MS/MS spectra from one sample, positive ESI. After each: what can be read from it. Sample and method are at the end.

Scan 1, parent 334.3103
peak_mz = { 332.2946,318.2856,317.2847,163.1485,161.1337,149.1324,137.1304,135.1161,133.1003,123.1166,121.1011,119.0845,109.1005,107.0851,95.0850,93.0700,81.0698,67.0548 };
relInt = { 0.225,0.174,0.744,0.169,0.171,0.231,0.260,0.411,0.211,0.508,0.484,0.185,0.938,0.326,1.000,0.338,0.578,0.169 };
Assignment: The ion is C22H40NO+. RT = 503 s.
Peak formulas, by exact mass: 163.1485 = C12H19+; 149.1324 = C11H17+; 135.1161 = C10H15+; 133.1003 = C10H13+; 123.1166 = C9H15+; 121.1011 = C9H13+; 119.0845 = C9H11+; 109.1005 = C8H13+; 107.0851 = C8H11+; 95.0850 = C7H11+; 93.0700 = C7H9+; 81.0698 = C6H9+; 67.0548 = C5H7+

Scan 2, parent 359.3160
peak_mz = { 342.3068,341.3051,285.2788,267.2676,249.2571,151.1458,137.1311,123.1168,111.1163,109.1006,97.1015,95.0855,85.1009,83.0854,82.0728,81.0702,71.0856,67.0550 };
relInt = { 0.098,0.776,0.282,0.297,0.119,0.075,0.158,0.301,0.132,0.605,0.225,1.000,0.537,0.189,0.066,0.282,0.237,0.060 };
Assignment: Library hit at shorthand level: MG 18:0 | C21H42O4 | [M+H]+. RT = 519 s.
Peak formulas, by exact mass: 341.3051 = C21H41O3+ loss of H2O; 285.2788 = C18H37O2+ loss of C3H6O2; 267.2676 = C18H35O+ loss of C3H8O3; 249.2571 = C18H33+; 137.1311 = C10H17+; 123.1168 = C9H15+; 111.1163 = C8H15+; 109.1006 = C8H13+; 97.1015 = C7H13+; 95.0855 = C7H11+; 85.1009 = C6H13+; 83.0854 = C6H11+; 81.0702 = C6H9+; 71.0856 = C5H11+

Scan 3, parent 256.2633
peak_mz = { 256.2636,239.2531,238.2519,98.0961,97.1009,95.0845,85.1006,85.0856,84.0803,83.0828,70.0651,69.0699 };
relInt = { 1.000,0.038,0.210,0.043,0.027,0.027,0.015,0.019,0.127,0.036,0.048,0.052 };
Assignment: Ion C16H34NO+, likely [M+H]+ of C16H33NO; structure open. RT = 526 s.
Peak formulas, by exact mass: 256.2636 = C16H34NO+ (precursor); 238.2519 = C16H32N+ loss of H2O; 98.0961 = C6H12N+; 97.1009 = C7H13+; 95.0845 = C7H11+; 85.1006 = C6H13+; 84.0803 = C5H10N+; 70.0651 = C4H8N+; 69.0699 = C5H9+

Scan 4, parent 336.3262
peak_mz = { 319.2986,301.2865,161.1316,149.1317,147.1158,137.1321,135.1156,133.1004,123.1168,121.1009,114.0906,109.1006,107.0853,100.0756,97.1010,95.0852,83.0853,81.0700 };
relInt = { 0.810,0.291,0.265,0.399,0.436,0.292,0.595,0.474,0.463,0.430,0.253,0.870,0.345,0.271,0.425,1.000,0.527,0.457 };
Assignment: The ion is C22H42NO+. RT = 526 s.
Peak formulas, by exact mass: 319.2986 = C22H39O+ loss of NH3; 161.1316 = C12H17+; 149.1317 = C11H17+; 147.1158 = C11H15+; 137.1321 = C10H17+; 135.1156 = C10H15+; 133.1004 = C10H13+; 123.1168 = C9H15+; 121.1009 = C9H13+; 114.0906 = C6H12NO+; 109.1006 = C8H13+; 107.0853 = C8H11+; 100.0756 = C5H10NO+; 97.1010 = C7H13+; 95.0852 = C7H11+; 83.0853 = C6H11+; 81.0700 = C6H9+

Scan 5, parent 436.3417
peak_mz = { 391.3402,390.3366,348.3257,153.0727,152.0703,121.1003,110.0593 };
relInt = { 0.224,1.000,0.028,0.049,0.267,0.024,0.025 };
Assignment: Ion C26H46NO4+, likely [M+H]+ of C26H45NO4; structure open. RT = 566 s.
Peak formulas, by exact mass: 390.3366 = C25H44NO2+ loss of CH2O2; 152.0703 = C8H10NO2+

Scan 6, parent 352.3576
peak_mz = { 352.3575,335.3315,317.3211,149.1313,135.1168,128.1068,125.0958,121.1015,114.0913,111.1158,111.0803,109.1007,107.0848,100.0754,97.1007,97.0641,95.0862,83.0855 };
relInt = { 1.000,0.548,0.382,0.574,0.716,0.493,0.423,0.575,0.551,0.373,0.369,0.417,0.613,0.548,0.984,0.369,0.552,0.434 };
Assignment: Ion C23H46NO+, likely [M+H]+ of C23H45NO; structure open. Likely class: Fatty Acyls. RT = 571 s.
Peak formulas, by exact mass: 352.3575 = C23H46NO+ (precursor); 149.1313 = C11H17+; 135.1168 = C10H15+; 128.1068 = C7H14NO+; 125.0958 = C8H13O+; 121.1015 = C9H13+; 114.0913 = C6H12NO+; 111.1158 = C8H15+; 111.0803 = C7H11O+; 109.1007 = C8H13+; 107.0848 = C8H11+; 100.0754 = C5H10NO+; 97.1007 = C7H13+; 97.0641 = C6H9O+; 95.0862 = C7H11+; 83.0855 = C6H11+

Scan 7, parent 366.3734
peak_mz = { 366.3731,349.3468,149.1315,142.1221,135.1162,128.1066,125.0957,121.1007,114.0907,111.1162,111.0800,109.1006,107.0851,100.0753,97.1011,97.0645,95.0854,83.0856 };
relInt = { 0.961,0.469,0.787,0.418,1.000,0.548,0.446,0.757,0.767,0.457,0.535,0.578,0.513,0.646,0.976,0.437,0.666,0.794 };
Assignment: The ion is C24H48NO+. Likely class: Fatty Acyls. RT = 589 s.
Peak formulas, by exact mass: 366.3731 = C24H48NO+ (precursor); 349.3468 = C24H45O+ loss of NH3; 149.1315 = C11H17+; 142.1221 = C8H16NO+; 135.1162 = C10H15+; 128.1066 = C7H14NO+; 125.0957 = C8H13O+; 121.1007 = C9H13+; 114.0907 = C6H12NO+; 111.1162 = C8H15+; 111.0800 = C7H11O+; 109.1006 = C8H13+; 107.0851 = C8H11+; 100.0753 = C5H10NO+; 97.1011 = C7H13+; 97.0645 = C6H9O+; 95.0854 = C7H11+; 83.0856 = C6H11+

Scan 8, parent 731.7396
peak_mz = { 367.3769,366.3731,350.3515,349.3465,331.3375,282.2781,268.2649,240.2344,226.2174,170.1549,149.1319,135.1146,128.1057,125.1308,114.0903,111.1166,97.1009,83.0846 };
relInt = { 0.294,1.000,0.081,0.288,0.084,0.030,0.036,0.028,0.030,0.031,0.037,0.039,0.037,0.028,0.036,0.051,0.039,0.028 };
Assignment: The ion is C48H95N2O2+. RT = 589 s.
Peak formulas, by exact mass: 366.3731 = C24H48NO+; 349.3465 = C24H45O+; 111.1166 = C8H15+

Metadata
Sample origin: Mus musculus
MS platform: impact
Study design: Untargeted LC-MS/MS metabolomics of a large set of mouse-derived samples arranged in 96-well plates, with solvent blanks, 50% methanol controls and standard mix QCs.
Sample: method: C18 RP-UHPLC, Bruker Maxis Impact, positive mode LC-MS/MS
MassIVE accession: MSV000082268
